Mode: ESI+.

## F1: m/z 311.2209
peakList = [(71.0858,39,"C5H11+"),(79.0544,16,"C6H7+"),(81.0700,21,"C6H9+"),(83.0492,16,"C5H7O+"),(85.0284,9,"C4H5O2+"),(91.0542,18,"C7H7+"),(93.0698,29,"C7H9+"),(95.0492,10,"C6H7O+"),(95.0855,67,"C7H11+"),(99.0804,29,"C6H11O+"),(107.0855,11,"C8H11+"),(109.1011,60,"C8H13+"),(119.0855,25,"C9H11+"),(121.1012,11,"C9H13+"),(123.0803,9,"C8H11O+"),(133.1011,14,"C10H13+"),(137.0960,26,"C9H13O+"),(139.1117,58,"C9H15O+"),(151.1117,40,"C10H15O+"),(155.1066,59,"C9H15O2+"),(161.0961,16,"C11H13O+"),(173.1175,16,"C9H17O3+"),(177.1274,22,"C12H17O+"),(191.1432,10,"C13H19O+"),(257.1897,9,"C18H25O+ (3 H2O lost)"),(275.2000,35,"C18H27O2+ (2 H2O lost)"),(293.2104,100,"C18H29O3+ (H2O lost)"),(311.2202,19,"C18H31O4+ precursor")]
ID: Ion formula C18H31O4+; adduct and structure open. RT 10.4 min.

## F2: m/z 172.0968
peakList = [(70.0290,7,"C3H4NO+"),(84.0808,11,"C5H10N+ (C3H4O3 lost)"),(86.0965,100,"C5H12N+ (C3H2O3 lost)"),(87.0077,10,"C3H3O3+ (C5H11N lost)"),(89.0710,2),(90.9032,2),(94.0651,2),(98.0237,6,"C4H4NO2+ (C4H10O lost)"),(104.0342,41,"C3H6NO3+ (C5H8 lost)"),(105.0182,2),(107.9505,3),(112.0393,39,"C5H6NO2+ (C3H8O lost)"),(112.0757,13,"C6H10NO+ (C2H4O2 lost)"),(115.9640,3),(116.0342,21,"C4H6NO3+ (C4H8 lost)"),(125.9609,5),(126.0913,2),(130.0612,2),(130.0863,2),(130.9665,4),(134.0448,2),(148.9771,11),(149.9404,5),(154.0864,6,"C8H12NO2+ (H2O lost)"),(172.0970,24,"C8H14NO3+ precursor")]
ID: Ion formula C8H14NO3+; adduct and structure open. May be an in-source fragment. RT 10.7 min.

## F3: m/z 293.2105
peakList = [(71.0858,16,"C5H11+"),(79.0543,8,"C6H7+"),(81.0336,12,"C5H5O+"),(81.0700,11,"C6H9+"),(91.0542,13,"C7H7+"),(93.0699,17,"C7H9+"),(95.0491,20,"C6H7O+"),(95.0855,41,"C7H11+"),(99.0804,16,"C6H11O+"),(105.0698,6,"C8H9+"),(107.0855,8,"C8H11+"),(109.1011,17,"C8H13+"),(119.0855,13,"C9H11+"),(121.1011,6,"C9H13+"),(123.0803,8,"C8H11O+"),(131.0855,5,"C10H11+"),(133.1011,9,"C10H13+"),(137.0960,14,"C9H13O+"),(151.1117,100,"C10H15O+"),(155.1066,19,"C9H15O2+"),(159.1169,8,"C12H15+"),(161.0960,9,"C11H13O+"),(165.1274,11,"C11H17O+"),(177.1273,19,"C12H17O+"),(191.1427,6),(257.1895,6,"C18H25O+ (2 H2O lost)"),(275.1999,20,"C18H27O2+ (H2O lost)"),(293.2100,65,"C18H29O3+ precursor")]
ID: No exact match. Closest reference: 8-hydroxy-8-(3-octyloxiran-2-yl)octanoic acid, CCCCCCCCC1OC1C(O)CCCCCCC(=O)O ([M+H-2H2O]+ 279.2319), shifted by +13.9793 (+O -H2). That gives C18H29O3+. The scaffold is a hypothesis. May be an in-source fragment of F1. RT 10.4 min.

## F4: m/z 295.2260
peakList = [(71.0858,37,"C5H11+"),(79.0544,37,"C6H7+"),(81.0700,51,"C6H9+"),(83.0856,25,"C6H11+"),(91.0542,25,"C7H7+"),(93.0699,50,"C7H9+"),(95.0492,17,"C6H7O+"),(95.0855,38,"C7H11+"),(97.0648,14,"C6H9O+"),(97.1012,30,"C7H13+"),(99.0804,32,"C6H11O+"),(105.0699,25,"C8H9+"),(107.0855,39,"C8H11+"),(109.1012,33,"C8H13+"),(119.0855,18,"C9H11+"),(121.1011,25,"C9H13+"),(125.0962,27,"C8H13O+"),(133.1011,20,"C10H13+"),(135.1169,25,"C10H15+"),(147.1168,21,"C11H15+"),(149.1326,14,"C11H17+"),(151.1118,46,"C10H15O+"),(161.1326,23,"C12H17+"),(163.1116,20,"C11H15O+"),(179.1429,15,"C12H19O+"),(259.2054,16,"C18H27O+ (2 H2O lost)"),(277.2159,100,"C18H29O2+ (H2O lost)"),(295.2250,25,"C18H31O3+ precursor")]
ID: Ion formula C18H31O3+; adduct and structure open. RT 10.6 min.

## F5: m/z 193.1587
peakList = [(71.0494,6,"C4H7O+"),(79.0544,15,"C6H7+"),(81.0700,47,"C6H9+"),(83.0492,6,"C5H7O+"),(83.0857,7,"C6H11+"),(85.0648,8,"C5H9O+"),(91.0542,23,"C7H7+"),(93.0699,37,"C7H9+"),(95.0855,66,"C7H11+ (C6H10O lost)"),(97.0648,10,"C6H9O+ (C7H12 lost)"),(99.0804,6,"C6H11O+ (C7H10 lost)"),(105.0699,23,"C8H9+ (C5H12O lost)"),(107.0855,33,"C8H11+ (C5H10O lost)"),(109.0649,7,"C7H9O+ (C6H12 lost)"),(109.1012,33,"C8H13+ (C5H8O lost)"),(111.0804,10,"C7H11O+ (C6H10 lost)"),(119.0855,45,"C9H11+ (C4H10O lost)"),(120.0526,7),(121.1012,15,"C9H13+ (C4H8O lost)"),(123.0804,10,"C8H11O+ (C5H10 lost)"),(133.1012,48,"C10H13+ (C3H8O lost)"),(135.1167,16,"C10H15+ (C3H6O lost)"),(137.0960,9,"C9H13O+ (C4H8 lost)"),(147.1168,24,"C11H15+ (C2H6O lost)"),(149.1325,23,"C11H17+ (C2H4O lost)"),(151.1119,7,"C10H15O+ (C3H6 lost)"),(175.1482,96,"C13H19+ (H2O lost)"),(193.1586,100,"C13H21O+ precursor")]
ID: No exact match. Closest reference: 12-Hydroxy lauric acid, O=C(O)CCCCCCCCCCCO ([M+H-2H2O]+ 181.1587), shifted by +12.0000 (+C). That gives C13H21O+. The formula is firmer than the structure. RT 10.5 min.

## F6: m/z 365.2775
peakList = [(95.0854,4,"C7H11+"),(126.0526,36,"C4H9NNaO2+"),(183.1741,2,"C12H23O+"),(195.0992,4,"C9H16NaO3+"),(203.0523,3),(240.2321,31,"C15H30NO+"),(262.2138,35,"C15H29NNaO+"),(295.1505,2),(305.1727,2),(307.2712,44,"C17H36N2NaO+ (C2H2O2 lost)"),(335.2180,2),(347.2192,3),(365.2773,100,"C19H38N2NaO3+ precursor")]
ID: Lauramidopropyl betaine, CCCCCCCCCCCC(=O)NCCC[N+](C)(C)CC(=O)[O-] or a close isomer (C19H38N2O3, [M+Na]+). Class: Carboxylic acids and derivatives. RT 10.3 min.
Possible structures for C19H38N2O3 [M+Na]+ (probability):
Lauramidopropyl betaine, CCCCCCCCCCCC(=O)NCCC[N+](C)(C)CC(=O)[O-] 0.93
other 0.07

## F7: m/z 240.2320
peakList = [(71.0859,7,"C5H11+"),(79.0544,2,"C6H7+"),(81.0700,10,"C6H9+"),(83.0856,7,"C6H11+"),(85.1013,5,"C6H13+"),(86.0601,1,"C4H8NO+"),(93.0698,4,"C7H9+"),(95.0855,15,"C7H11+"),(97.0648,3,"C6H9O+"),(97.1012,4,"C7H13+"),(100.0759,1,"C5H10NO+"),(105.0697,1,"C8H9+"),(107.0855,1,"C8H11+"),(109.1010,7,"C8H13+"),(110.0961,1,"C7H12N+"),(111.0806,1,"C7H11O+"),(121.1011,5,"C9H13+"),(135.1165,3),(138.1277,1,"C9H16N+"),(152.1436,2,"C10H18N+ (C5H12O lost)"),(156.0135,1),(177.1636,3,"C13H21+ (C2H9NO lost)"),(183.1747,5,"C12H23O+ (C3H7N lost)"),(194.1901,10,"C13H24N+ (C2H6O lost)"),(195.1741,1,"C13H23O+ (C2H7N lost)"),(212.2008,1,"C13H26NO+ (C2H4 lost)"),(217.0744,1),(240.2322,100,"C15H30NO+ precursor")]
ID: Ion formula C15H30NO+; adduct and structure open. RT 10.3 min.

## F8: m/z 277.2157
peakList = [(71.0858,12,"C5H11+"),(79.0544,32,"C6H7+"),(81.0700,37,"C6H9+"),(83.0856,8,"C6H11+"),(91.0542,20,"C7H7+"),(93.0699,57,"C7H9+"),(95.0491,11,"C6H7O+"),(95.0855,25,"C7H11+"),(99.0804,11,"C6H11O+"),(105.0699,18,"C8H9+"),(107.0855,34,"C8H11+"),(109.0647,7,"C7H9O+"),(109.1012,16,"C8H13+"),(119.0855,14,"C9H11+"),(121.1012,23,"C9H13+"),(131.0855,7,"C10H11+"),(133.1012,14,"C10H13+"),(135.1168,28,"C10H15+"),(145.1013,8,"C11H13+"),(147.1170,12,"C11H15+"),(149.1326,17,"C11H17+"),(151.1120,10,"C10H15O+"),(161.1327,11,"C12H17+"),(163.1119,15,"C11H15O+"),(163.1481,7,"C12H19+"),(241.1950,7,"C18H25+ (2 H2O lost)"),(259.2054,12,"C18H27O+ (H2O lost)"),(277.2157,100,"C18H29O2+ precursor")]
ID: Ion formula C18H29O2+; adduct and structure open. RT 10.6 min.

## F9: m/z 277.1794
peakList = [(79.0544,9,"C6H7+"),(81.0700,27,"C6H9+"),(91.0542,4,"C7H7+"),(93.0699,12,"C7H9+"),(95.0855,9,"C7H11+"),(105.0699,4,"C8H9+"),(107.0855,8,"C8H11+"),(109.0648,11,"C7H9O+"),(109.1012,5,"C8H13+"),(111.0440,12,"C6H7O2+"),(119.0855,5,"C9H11+"),(121.1011,7,"C9H13+"),(125.0596,3),(131.0855,3),(133.1011,5,"C10H13+"),(135.1168,9,"C10H15+"),(137.0597,100,"C8H9O2+"),(147.1167,7,"C11H15+"),(149.0963,3),(149.1325,4),(161.0961,6,"C11H13O+"),(161.1326,3),(163.1118,4,"C11H15O+"),(175.1115,4),(203.1794,5,"C15H23+ (C2H2O3 lost)"),(231.1743,7,"C16H23O+ (CH2O2 lost)"),(249.1846,3),(277.1794,6,"C17H25O3+ precursor")]
ID: Ion formula C17H25O3+; adduct and structure open. RT 10.7 min.

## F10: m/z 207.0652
peakList = [(77.0387,1),(89.0386,3),(91.0542,71,"C7H7+"),(95.0491,2),(103.0543,1),(115.9641,17),(116.9719,3),(118.0411,2),(119.0491,100,"C8H7O+ (C3H4O3 lost)"),(119.0853,1),(129.0335,2),(132.0205,6),(133.9746,9),(135.0440,2),(136.0518,2),(145.0286,2),(147.0440,82,"C9H7O2+ (C2H4O2 lost)"),(149.0233,5,"C8H5O3+ (C3H6O lost)"),(157.0397,6),(161.0124,1),(163.0393,1),(164.0468,3),(166.0497,2),(175.0390,97,"C10H7O3+ (CH4O lost)"),(179.0703,8,"C10H11O3+ (CO lost)"),(184.0011,1),(192.0416,2),(207.0652,26,"C11H11O4+ precursor")]
ID: Ion formula C11H11O4+; adduct and structure open. Class: Cinnamic acids and derivatives. RT 10.2 min.

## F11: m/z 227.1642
peakList = [(71.0495,100,"C4H7O+"),(79.0544,8,"C6H7+"),(81.0701,32,"C6H9+"),(83.0857,2),(85.0650,3),(91.0542,5,"C7H7+"),(93.0699,17,"C7H9+"),(95.0492,2),(95.0855,17,"C7H11+"),(97.0648,4,"C6H9O+"),(99.0805,1),(105.0699,3),(107.0855,7,"C8H11+"),(109.0648,2),(109.1013,2),(111.0805,2),(117.0699,5,"C9H9+"),(121.1012,3),(123.0805,2),(131.0856,6,"C10H11+ (C3H12O3 lost)"),(133.1012,6,"C10H13+ (C3H10O3 lost)"),(135.0806,1),(135.1168,14,"C10H15+ (C3H8O3 lost)"),(149.1326,8,"C11H17+ (C2H6O3 lost)"),(159.1170,10,"C12H15+ (CH8O3 lost)"),(177.1275,4,"C12H17O+ (CH6O2 lost)"),(195.1380,2),(209.1532,2)]
ID: Ion formula C13H23O3+; adduct and structure open. Class: Fatty Acyls. RT 10.6 min.

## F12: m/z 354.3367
peakList = [(70.0654,5,"C4H8N+"),(74.0601,1,"C3H8NO+"),(81.0701,5,"C6H9+"),(83.0859,1,"C6H11+"),(85.0235,1),(88.0757,12,"C4H10NO+"),(93.0700,1,"C7H9+"),(95.0855,4,"C7H11+"),(102.0914,2,"C5H12NO+"),(106.0863,6,"C4H12NO2+"),(108.1096,1),(109.1012,1,"C8H13+"),(112.0754,1,"C6H10NO+"),(123.1165,1,"C9H15+"),(135.0440,1),(163.0387,3),(169.0608,1),(185.0415,1),(218.8690,1),(273.0163,1),(308.8993,1),(336.3262,5,"C22H42NO+ (H2O lost)"),(354.3369,100,"C22H44NO2+ precursor")]
ID: Ion formula C22H44NO2+; adduct and structure open. RT 10.4 min.
Possible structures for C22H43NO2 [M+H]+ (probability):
CCCCCC=CCC=CCCCCCCCCN(CCO)CCO 0.24
other 0.76

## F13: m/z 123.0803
peakList = [(70.0129,12),(72.9374,2),(74.9756,1),(79.0180,80,"C5H3O+ (C3H8 lost)"),(79.0544,2),(81.0700,15,"C6H9+ (C2H2O lost)"),(82.0140,1),(85.0180,1),(88.0232,42),(90.9479,2),(93.0697,2),(95.0490,3),(95.0855,7,"C7H11+ (CO lost)"),(97.0284,2),(100.0243,29),(105.0700,1),(108.0569,1),(108.9582,1),(118.0349,11),(123.0804,100,"C8H11O+ precursor")]
ID: C8H11O+; most likely C8H10O as [M+H]+. No structure assigned. RT 10.5 min.
Possible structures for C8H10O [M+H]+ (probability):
4-Ethylphenol, CCc1ccc(O)cc1 0.13
1-Phenylethanol, CC(O)c1ccccc1 0.05
2-Methylbenzyl alcohol, Cc1ccccc1CO 0.04
2,6-Xylenol, Cc1cccc(C)c1O 0.03
other 0.75

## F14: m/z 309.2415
peakList = [(71.0859,31,"C5H11+"),(79.0544,42,"C6H7+"),(81.0700,63,"C6H9+"),(83.0857,20,"C6H11+"),(85.1012,26,"C6H13+"),(91.0542,32,"C7H7+"),(93.0699,57,"C7H9+"),(95.0491,24,"C6H7O+"),(95.0855,43,"C7H11+"),(97.1011,25,"C7H13+"),(99.0804,33,"C6H11O+"),(105.0699,33,"C8H9+"),(107.0855,41,"C8H11+"),(109.1011,30,"C8H13+"),(113.0960,34,"C7H13O+"),(119.0856,22,"C9H11+"),(121.1010,29,"C9H13+"),(123.0804,26,"C8H11O+"),(125.0961,23,"C8H13O+"),(133.1011,25,"C10H13+"),(135.1168,29,"C10H15+"),(147.1169,21,"C11H15+"),(151.1117,33,"C10H15O+"),(161.1327,21,"C12H17+"),(163.1118,20,"C11H15O+"),(165.1274,37,"C11H17O+"),(277.2157,100,"C18H29O2+ (CH4O lost)"),(309.2420,31,"C19H33O3+ precursor")]
ID: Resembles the [M+H]+ spectrum of FA 18:3;O (m/z 295.2268); the precursor differs by +CH2. So [M+H]+ of C19H32O3. Likely change: one more CH2 (methylated form or homolog). The formula is firmer than the structure. RT 10.8 min.

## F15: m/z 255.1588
peakList = [(81.0700,2),(83.0856,3),(93.0699,2),(95.0855,9,"C7H11+"),(107.0855,5,"C8H11+"),(109.0649,2),(109.1012,27,"C8H13+"),(111.0804,7,"C7H11O+"),(119.0856,2),(121.1011,2),(123.0804,2),(123.1168,4),(125.0961,7,"C8H13O+"),(135.0804,6,"C9H11O+"),(135.1167,3),(137.0961,9,"C9H13O+"),(139.0753,15,"C8H11O2+"),(149.1325,16,"C11H17+"),(151.1121,2),(151.1481,13,"C11H19+"),(153.0910,3),(167.1431,12,"C11H19O+ (C3H4O3 lost)"),(175.1481,2),(177.1275,2),(191.1432,5,"C13H19O+ (CH2O2 + H2O lost)"),(193.1587,4,"C13H21O+ (CH2O3 lost)"),(195.1380,100,"C12H19O2+ (C2H4O2 lost)"),(255.1584,9,"C14H23O4+ precursor")]
ID: Ion formula C14H23O4+; adduct and structure open. RT 10.7 min.

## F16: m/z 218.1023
peakList = [(70.0291,1),(81.0699,1),(84.0807,1),(86.0965,57,"C5H12N+"),(87.0077,3),(91.0541,1),(95.0854,1),(104.0341,24,"C3H6NO3+"),(112.0393,17,"C5H6NO2+"),(112.0754,4,"C6H10NO+"),(116.0342,32,"C4H6NO3+"),(119.0856,1),(130.0864,4,"C6H12NO2+ (C3H4O3 lost)"),(132.1018,2),(154.0862,6,"C8H12NO2+ (CH2O2 + H2O lost)"),(172.0968,100,"C8H14NO3+ (CH2O2 lost)"),(200.0917,3),(200.1283,10),(218.1034,1,"C9H16NO5+ precursor")]
ID: C9H16NO5+; most likely C9H15NO5 as [M+H]+. No structure assigned. Class: Carboxylic acids and derivatives. RT 10.8 min.
Possible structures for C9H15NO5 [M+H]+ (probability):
2-[(2-carboxyacetyl)amino]-4-methylpentanoic acid, CC(C)CC(NC(=O)CC(=O)O)C(=O)O (in silico) 0.20
other 0.80

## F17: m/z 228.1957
peakList = [(79.0543,5,"C6H7+"),(81.0700,44,"C6H9+"),(83.0856,34,"C6H11+"),(85.0649,5,"C5H9O+"),(91.0542,6,"C7H7+"),(93.0699,11,"C7H9+"),(95.0855,100,"C7H11+"),(97.0648,7,"C6H9O+"),(97.1012,21,"C7H13+"),(105.0698,7,"C8H9+"),(107.0856,7,"C8H11+"),(109.1012,53,"C8H13+"),(111.0804,7,"C7H11O+"),(119.0855,15,"C9H11+"),(121.1013,4,"C9H13+"),(123.0804,3),(123.1167,7,"C9H15+"),(133.1011,18,"C10H13+ (C3H13NO2 lost)"),(135.1168,4),(137.0961,6),(147.1167,9,"C11H15+ (C2H11NO2 lost)"),(149.1325,6,"C11H17+ (C2H9NO2 lost)"),(151.1480,8,"C11H19+ (C2H7NO2 lost)"),(175.1481,47,"C13H19+ (2 H2O + NH3 lost)"),(193.1587,19,"C13H21O+ (H2O + NH3 lost)"),(210.1851,5,"C13H24NO+ (H2O lost)"),(211.1692,5,"C13H23O2+ (NH3 lost)"),(228.1961,8,"C13H26NO2+ precursor")]
ID: Ion formula C13H26NO2+; adduct and structure open. Class: Fatty Acyls. RT 10.5 min.

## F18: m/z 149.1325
peakList = [(79.0544,24,"C6H7+ (C5H10 lost)"),(81.0700,59,"C6H9+ (C5H8 lost)"),(83.0857,3,"C6H11+ (C5H6 lost)"),(91.0542,11,"C7H7+ (C4H10 lost)"),(93.0334,1),(93.0699,58,"C7H9+ (C4H8 lost)"),(95.0492,5),(95.0856,8,"C7H11+ (C4H6 lost)"),(103.0540,1),(105.0336,4),(105.0700,5,"C8H9+ (C3H8 lost)"),(107.0491,2),(107.0855,52,"C8H11+ (C3H6 lost)"),(108.0446,2),(108.9042,1),(109.0647,1),(111.0441,1),(119.0855,1),(121.0284,8),(121.0647,3),(121.1011,25,"C9H13+ (C2H4 lost)"),(126.0550,5),(126.9720,4),(131.0489,1),(131.0854,2),(140.9513,3),(144.9824,3),(149.1325,100,"C11H17+ precursor")]
ID: Ion formula C11H17+; adduct and structure open. May be an in-source fragment of F15. RT 10.6 min.

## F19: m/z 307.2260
peakList = [(79.0544,12,"C6H7+"),(81.0701,17,"C6H9+"),(91.0543,18,"C7H7+"),(93.0699,19,"C7H9+"),(95.0855,16,"C7H11+"),(97.0649,9,"C6H9O+"),(105.0699,24,"C8H9+"),(107.0854,15,"C8H11+"),(109.0648,11,"C7H9O+"),(109.1012,12,"C8H13+"),(119.0856,25,"C9H11+"),(121.1014,11,"C9H13+"),(123.0808,12,"C8H11O+"),(131.0856,11,"C10H11+"),(133.1013,17,"C10H13+"),(135.0804,8,"C9H11O+"),(137.0961,9,"C9H13O+"),(145.1013,13,"C11H13+"),(147.1167,16,"C11H15+"),(151.1117,17,"C10H15O+"),(157.0764,9),(163.1120,10,"C11H15O+"),(165.1274,9,"C11H17O+"),(229.1948,9,"C17H25+ (C2H6O3 lost)"),(239.1795,13,"C18H23+ (CH8O3 lost)"),(257.1898,14,"C18H25O+ (CH6O2 lost)"),(275.2003,45,"C18H27O2+ (CH4O lost)"),(307.2263,100,"C19H31O3+ precursor")]
ID: Ion formula C19H31O3+; adduct and structure open. RT 10.3 min.

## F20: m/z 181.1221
peakList = [(79.0544,4,"C6H7+"),(81.0700,6,"C6H9+"),(83.0492,3,"C5H7O+ (C6H10O lost)"),(91.0542,3,"C7H7+ (C4H10O2 lost)"),(93.0699,14,"C7H9+ (C4H8O2 lost)"),(95.0490,2,"C6H7O+ (C5H10O lost)"),(95.0855,13,"C7H11+ (C4H6O2 lost)"),(97.0647,3,"C6H9O+ (C5H8O lost)"),(105.0698,3,"C8H9+ (C3H8O2 lost)"),(107.0855,28,"C8H11+ (C3H6O2 lost)"),(109.0646,2,"C7H9O+ (C4H8O lost)"),(109.1012,2,"C8H13+ (C3H4O2 lost)"),(111.0440,22,"C6H7O2+ (C5H10 lost)"),(111.0803,2,"C7H11O+ (C4H6O lost)"),(116.9719,7),(119.0855,3,"C9H11+ (C2H6O2 lost)"),(121.0648,3,"C8H9O+ (C3H8O lost)"),(121.1011,13,"C9H13+ (C2H4O2 lost)"),(123.0804,5,"C8H11O+ (C3H6O lost)"),(125.0597,10,"C7H9O2+ (C4H8 lost)"),(130.0773,1),(135.0805,6,"C9H11O+ (C2H6O lost)"),(135.1167,38,"C10H15+ (CH2O2 lost)"),(139.0752,7,"C8H11O2+ (C3H6 lost)"),(145.1012,14,"C11H13+ (2 H2O lost)"),(153.1273,3,"C10H17O+ (CO lost)"),(163.1117,27,"C11H15O+ (H2O lost)"),(181.1223,100,"C11H17O2+ precursor")]
ID: C11H17O2+; most likely C11H16O2 as [M+H]+. No structure assigned. RT 10.4 min.

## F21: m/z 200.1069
peakList = [(74.0967,3),(79.0545,1),(80.0495,1),(86.0965,14),(87.0077,2),(90.9477,1),(104.0342,4),(106.0651,9,"C7H8N+ (C6H6O lost)"),(107.0729,4,"C7H9N+•"),(108.0444,11,"C6H6NO+ (C7H8 lost)"),(109.0522,35,"C6H7NO+•"),(112.0392,4),(112.0754,1),(113.9638,2),(116.0344,4),(117.9593,4),(128.9508,2),(130.0861,1),(131.9745,2),(135.9701,2),(146.9613,3),(153.9558,1),(154.0863,2),(172.0967,7),(183.0807,1),(185.0837,2),(195.0000,1),(200.1071,100,"C13H14NO+ precursor")]
ID: C13H14NO+; most likely C13H13NO as [M+H]+. No structure assigned. Class: Benzene and substituted derivatives. RT 10.8 min.

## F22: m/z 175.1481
peakList = [(79.0544,10,"C6H7+ (C7H12 lost)"),(81.0700,21,"C6H9+ (C7H10 lost)"),(91.0542,25,"C7H7+ (C6H12 lost)"),(92.9004,3),(93.0699,20,"C7H9+ (C6H10 lost)"),(95.0492,2),(95.0855,16,"C7H11+ (C6H8 lost)"),(105.0699,30,"C8H9+ (C5H10 lost)"),(107.0856,10,"C8H11+ (C5H8 lost)"),(109.1012,4,"C8H13+ (C5H6 lost)"),(117.0700,2,"C9H9+ (C4H10 lost)"),(119.0855,43,"C9H11+ (C4H8 lost)"),(121.1013,3,"C9H13+ (C4H6 lost)"),(129.0699,1),(131.0855,4,"C10H11+ (C3H8 lost)"),(132.9582,2),(133.1012,47,"C10H13+ (C3H6 lost)"),(137.0820,3),(145.1019,1),(146.0873,2),(147.1169,25,"C11H15+ (C2H4 lost)"),(151.9387,8),(152.0872,1),(157.1022,1),(161.0922,1),(169.9497,1),(173.1327,2),(175.1481,100,"C13H19+ precursor")]
ID: Ion formula C13H19+; adduct and structure open. May be an in-source fragment. RT 10.5 min.

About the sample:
Source: Solanum lycopersicum
MS platform: Q Exactive
Study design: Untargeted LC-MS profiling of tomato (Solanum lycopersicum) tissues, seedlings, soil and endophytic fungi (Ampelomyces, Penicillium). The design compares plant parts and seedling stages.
Run details: time: 2 days post planting; material: Seedling; method: Scherzo column, positive ESI, Q Exactive; extract: methanol-water (1:1)
Project: Tomato Endophyte Positive Mode
MassIVE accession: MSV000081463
